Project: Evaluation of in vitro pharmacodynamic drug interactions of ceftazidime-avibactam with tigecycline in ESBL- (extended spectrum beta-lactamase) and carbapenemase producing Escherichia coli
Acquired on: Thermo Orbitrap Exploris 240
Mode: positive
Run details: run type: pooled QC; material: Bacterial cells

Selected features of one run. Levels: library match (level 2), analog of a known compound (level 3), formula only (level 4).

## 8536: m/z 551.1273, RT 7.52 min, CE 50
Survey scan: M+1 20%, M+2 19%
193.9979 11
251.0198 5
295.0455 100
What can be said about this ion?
Unassigned.

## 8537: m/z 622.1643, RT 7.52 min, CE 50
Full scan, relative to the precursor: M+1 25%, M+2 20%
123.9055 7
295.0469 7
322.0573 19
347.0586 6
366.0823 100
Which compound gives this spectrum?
Unknown.

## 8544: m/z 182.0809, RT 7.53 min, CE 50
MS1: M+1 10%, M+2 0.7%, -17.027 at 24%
91.0541 53 C7H7+ (loss of C2H5NO3)
95.0490 26 C6H7O+ (loss of C3H5NO2)
103.0545 3 C8H7+ (loss of CH5NO3)
118.0653 3 C8H8N+ (loss of CH2O2 + H2O)
119.0490 51 C8H7O+ (loss of CH5NO2)
123.0439 67 C7H7O2+ (loss of C2H5NO)
136.0755 100 C8H10NO+ (loss of CH2O2)
147.0439 19 C9H7O2+ (loss of H2O + NH3)
165.0544 23 C9H9O3+ (loss of NH3)
Identity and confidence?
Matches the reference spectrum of Tyrosine. Formula C9H11NO3, ion [M+H]+, structure Oc1ccc(CC(N)C(=O)O)cc1. No standard was run, so an isomer is possible. Belongs to Organic acids and derivatives > Carboxylic acids and derivatives.

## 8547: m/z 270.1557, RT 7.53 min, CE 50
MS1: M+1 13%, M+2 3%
68.0495 4
70.0653 4
86.0600 14 C4H8NO+ (loss of C7H12N4O2)
98.0599 8 C5H8NO+ (loss of C6H12N4O2)
120.0809 5 C8H10N+ (loss of C3H10N4O3)
141.0658 19 C6H9N2O2+ (loss of C5H11N3O)
165.1020 14 C9H13N2O+ (loss of C2H7N3O2)
183.1129 10 C9H15N2O2+ (loss of C2H5N3O)
210.1239 7 C10H16N3O2+ (loss of CH4N2O)
211.1075 100 C10H15N2O3+ (loss of CH5N3)
211.1487 2
270.1558 29 precursor
What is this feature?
Ion C11H20N5O3+, likely [M+H]+ of C11H19N5O3; structure open.
Chance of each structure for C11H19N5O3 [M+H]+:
  0.20 N=C(N)NCCCC1NC(=O)C2CC(O)CN2C1=O (in silico)
  0.80 not listed

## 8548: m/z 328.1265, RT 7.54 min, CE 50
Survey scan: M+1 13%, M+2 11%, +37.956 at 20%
70.0650 100 C4H8N+
94.9473 36
107.0491 78 C7H7O+
114.0733 39
148.0761 41 C9H10NO+ (loss of C3H13KN2O4)
235.7509 37
276.3374 42
Annotation?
Ion formula C12H23KN3O5+; adduct and structure open. Another ion of the same compound would help confirm this.

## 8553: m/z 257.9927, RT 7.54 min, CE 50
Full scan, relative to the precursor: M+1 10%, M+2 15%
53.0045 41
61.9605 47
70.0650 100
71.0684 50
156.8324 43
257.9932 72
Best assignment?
No annotation.

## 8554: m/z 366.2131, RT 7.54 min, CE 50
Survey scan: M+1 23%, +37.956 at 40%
70.0652 5 C4H8N+
83.0603 7 C4H7N2+
86.0965 7 C5H12N+
93.0447 4 C5H5N2+
95.0603 11 C5H7N2+
110.0711 100 C5H8N3+
116.0710 5 C5H10NO2+
138.0668 3
156.0774 2
166.0609 2
178.1340 30 C10H16N3+ (loss of C7H12N2O4)
206.1285 3
223.1553 31 C11H19N4O+ (loss of C6H9NO3)
251.1510 17
Annotation?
Ion C17H28N5O4+, likely [M+H]+ of C17H27N5O4; structure open.
Chance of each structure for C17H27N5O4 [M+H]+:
  0.44 CC(C)CC(NC(=O)C(N)Cc1cnc[nH]1)C(=O)N1CCCC1C(=O)O
  0.16 CCC(C)C(NC(=O)C(N)Cc1cnc[nH]1)C(=O)N1CCCC1C(=O)O
  0.40 not listed

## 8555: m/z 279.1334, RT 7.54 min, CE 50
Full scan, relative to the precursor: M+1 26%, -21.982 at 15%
70.0650 100 C4H8N+
86.0965 5 C5H12N+ (loss of C9H7NO4)
120.0807 8 C8H10N+ (loss of C6H9NO4)
What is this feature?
Tentative composition C14H19N2O4+. Class: Carboxylic acids and derivatives.
Chance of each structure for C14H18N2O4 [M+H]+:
  0.44 prolyltyrosine, O=C(O)C(Cc1ccc(O)cc1)NC(=O)C1CCCN1
  0.56 not listed

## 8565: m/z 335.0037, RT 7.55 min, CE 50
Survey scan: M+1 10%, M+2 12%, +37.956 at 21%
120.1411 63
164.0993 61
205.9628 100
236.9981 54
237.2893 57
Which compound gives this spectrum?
No confident match or formula.

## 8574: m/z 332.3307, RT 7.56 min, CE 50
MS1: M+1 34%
58.0651 38 C3H8N+
67.0703 2
86.9052 2
91.0541 100 C7H7+
128.8904 2
203.0762 2
240.2686 22 C16H34N+ (loss of C7H8)
332.3312 33 precursor
What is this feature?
Ion formula C23H42N+; adduct and structure open. Class: Benzene and substituted derivatives.

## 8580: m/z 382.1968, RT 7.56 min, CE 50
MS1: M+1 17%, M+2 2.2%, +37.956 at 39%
55.0542 7 C4H7+
56.0494 14 C3H6N+
58.0651 6 C3H8N+
72.0807 69 C4H10N+
73.0397 2
74.0600 34 C3H8NO+
84.0443 8 C4H6NO+
101.0708 24 C4H9N2O+
110.0713 5 C5H8N3+
110.0962 7 C7H12N+
112.1119 2
119.0493 2
123.0440 4
128.1069 22 C7H14NO+
129.1019 6 C6H13N2O+
136.0756 10 C8H10NO+
155.1181 2
165.0546 6 C9H9O3+
173.1284 100 C8H17N2O2+
182.0809 5 C9H12NO3+
201.1236 4 C9H17N2O3+ (loss of C9H11NO3)
Identity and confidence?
Ion C18H28N3O6+, likely [M+H]+ of C18H27N3O6; structure open. Class: Polypeptides.
Chance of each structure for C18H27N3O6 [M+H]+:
  0.50 Thr-Val-Tyr, CC(C)C(NC(=O)C(N)C(C)O)C(=O)NC(Cc1ccc(O)cc1)C(=O)O
  0.04 Val-Thr-Tyr, CC(C)C(N)C(=O)NC(C(=O)NC(Cc1ccc(O)cc1)C(=O)O)C(C)O
  0.46 not listed

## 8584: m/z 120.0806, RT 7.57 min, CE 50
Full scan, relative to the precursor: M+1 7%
42.0337 2 C2H4N+ (loss of C6H6)
56.0493 6 C3H6N+ (loss of C5H4)
74.0600 6
77.0384 3 C6H5+ (loss of C2H5N)
91.0544 4 C7H7+ (loss of CH3N)
92.0574 3
93.0698 9 C7H9+ (loss of HCN)
102.0547 2
103.0541 51 C8H7+ (loss of NH3)
105.0445 2
118.0651 1
120.0806 100 precursor
Best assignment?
Ion formula C8H10N+; adduct and structure open. May be an in-source fragment.

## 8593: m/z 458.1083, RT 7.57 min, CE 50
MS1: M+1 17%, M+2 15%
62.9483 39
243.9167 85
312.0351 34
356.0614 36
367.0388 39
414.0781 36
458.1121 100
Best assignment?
No confident match or formula.

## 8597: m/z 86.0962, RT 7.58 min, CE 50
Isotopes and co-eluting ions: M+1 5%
41.0385 33 C3H5+ (loss of C2H7N)
42.0337 4 C2H4N+ (loss of C3H8)
43.0542 27 C3H7+ (loss of C2H5N)
44.0494 100 C2H6N+ (loss of C3H6)
57.0571 7
69.0334 38
69.0698 31 C5H9+ (loss of NH3)
86.0963 82 precursor
What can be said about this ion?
Ion formula C5H12N+; adduct and structure open. May be an in-source fragment.

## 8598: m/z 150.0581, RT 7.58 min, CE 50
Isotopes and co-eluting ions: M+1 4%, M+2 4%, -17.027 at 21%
56.0494 100 C3H6N+ (loss of C2H6O2S)
61.0105 75 C2H5S+ (loss of C3H7NO2)
74.0237 7 C2H4NO2+ (loss of C3H8S)
74.0599 4 C3H8NO+ (loss of C2H4OS)
84.0446 3 C4H6NO+ (loss of CH6OS)
85.0284 3 C4H5O2+ (loss of CH7NS)
87.0261 11 C4H7S+ (loss of CH5NO2)
102.0549 15 C4H8NO2+ (loss of CH4S)
104.0528 41 C4H10NS+ (loss of CH2O2)
133.0316 34 C5H9O2S+ (loss of NH3)
What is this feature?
Level 2: Methionine | C5H11NO2S | [M+H]+ | C(N)(CCSC)C(=O)O. (Carboxylic acids and derivatives)

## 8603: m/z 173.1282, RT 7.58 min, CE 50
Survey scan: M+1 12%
42.0335 14 C2H4N+ (loss of C6H13NO2)
44.0494 58 C2H6N+ (loss of C6H11NO2)
55.0541 25 C4H7+ (loss of C4H10N2O2)
56.0495 76 C3H6N+ (loss of C5H11NO2)
58.0651 26 C3H8N+ (loss of C5H9NO2)
60.0443 61 C2H6NO+ (loss of C6H11NO)
69.0699 19 C5H9+ (loss of C3H8N2O2)
70.0288 12 C3H4NO+ (loss of C5H13NO)
71.0729 13
72.0442 11 C3H6NO+ (loss of C5H11NO)
72.0809 35 C4H10N+ (loss of C4H7NO2)
74.0599 12 C3H8NO+ (loss of C5H9NO)
84.0445 25 C4H6NO+ (loss of C4H11NO)
84.0807 12 C5H10N+ (loss of C3H7NO2)
86.0962 77 C5H12N+ (loss of C3H5NO2)
87.0553 48 C3H7N2O+ (loss of C5H10O)
101.0708 28 C4H9N2O+ (loss of C4H8O)
110.0963 44 C7H12N+ (loss of CH5NO2)
128.1067 100 C7H14NO+ (loss of CH3NO)
173.1276 18 precursor
Identity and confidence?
Ion formula C8H17N2O2+; adduct and structure open.

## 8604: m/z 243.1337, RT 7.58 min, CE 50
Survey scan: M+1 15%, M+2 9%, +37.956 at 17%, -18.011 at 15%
69.0697 20 C5H9+ (loss of C6H10N2O4)
70.0651 21 C4H8N+ (loss of C7H11NO4)
83.0603 17 C4H7N2+ (loss of C7H12O4)
84.0444 85 C4H6NO+ (loss of C7H13NO3)
84.0808 32 C5H10N+ (loss of C6H9NO4)
86.0963 100 C5H12N+ (loss of C6H7NO4)
95.0602 24 C5H7N2+ (loss of C6H12O4)
98.0962 49 C6H12N+ (loss of C5H7NO4)
109.0760 16 C6H9N2+ (loss of C5H10O4)
117.0033 9
132.1020 26 C6H14NO2+ (loss of C5H5NO2)
141.0655 25 C6H9N2O2+ (loss of C5H10O2)
151.1232 39 C9H15N2+ (loss of C2H4O4)
197.1287 95 C10H17N2O2+ (loss of CH2O2)
243.1346 39 precursor
Which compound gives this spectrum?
Ion formula C11H19N2O4+; adduct and structure open. Class: Carboxylic acids and derivatives.

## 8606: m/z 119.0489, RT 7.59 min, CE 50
56.0574 6
65.0382 14 C5H5+ (loss of C3H2O)
72.0807 11
73.0839 32
91.0541 100 C7H7+ (loss of CO)
103.0541 3
119.0488 38 precursor
Best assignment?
Ion formula C8H7O+; adduct and structure open.
Chance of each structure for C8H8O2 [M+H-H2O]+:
  0.30 Phenylacetic acid, O=C(O)Cc1ccccc1
  0.70 not listed

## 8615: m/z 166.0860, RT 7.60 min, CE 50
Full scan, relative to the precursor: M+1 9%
79.0542 2 C6H7+ (loss of C3H5NO2)
93.0699 3 C7H9+ (loss of C2H3NO2)
95.0488 3
96.0524 7
103.0540 15 C8H7+ (loss of CH5NO2)
107.0492 3 C7H7O+ (loss of C2H5NO)
120.0523 5
120.0806 100 C8H10N+ (loss of CH2O2)
123.0436 3
124.0473 7
131.0490 2 C9H7O+ (loss of H2O + NH3)
What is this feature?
Neutral formula C9H11NO2 ([M+H]+); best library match Phenylalanine, SMILES NC(Cc1ccccc1)C(=O)O. Isomers are not excluded.

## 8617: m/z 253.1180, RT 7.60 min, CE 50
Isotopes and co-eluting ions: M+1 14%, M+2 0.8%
60.0443 62 C2H6NO+ (loss of C10H11NO3)
103.0539 5
120.0806 100 C8H10N+ (loss of C4H7NO4)
131.0488 2 C9H7O+ (loss of C3H10N2O3)
162.0908 3 C10H12NO+ (loss of C2H5NO3)
166.0862 22 C9H12NO2+ (loss of C3H5NO2)
207.1128 4 C11H15N2O2+ (loss of CH2O2)
What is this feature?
[M+H]+ of C12H16N2O4. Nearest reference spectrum Ser-phe, NC(CO)C(=O)NC(Cc1ccccc1)C(=O)O; the fit is partial, so an isomer is as likely. Belongs to Carboxylic acids and derivatives.
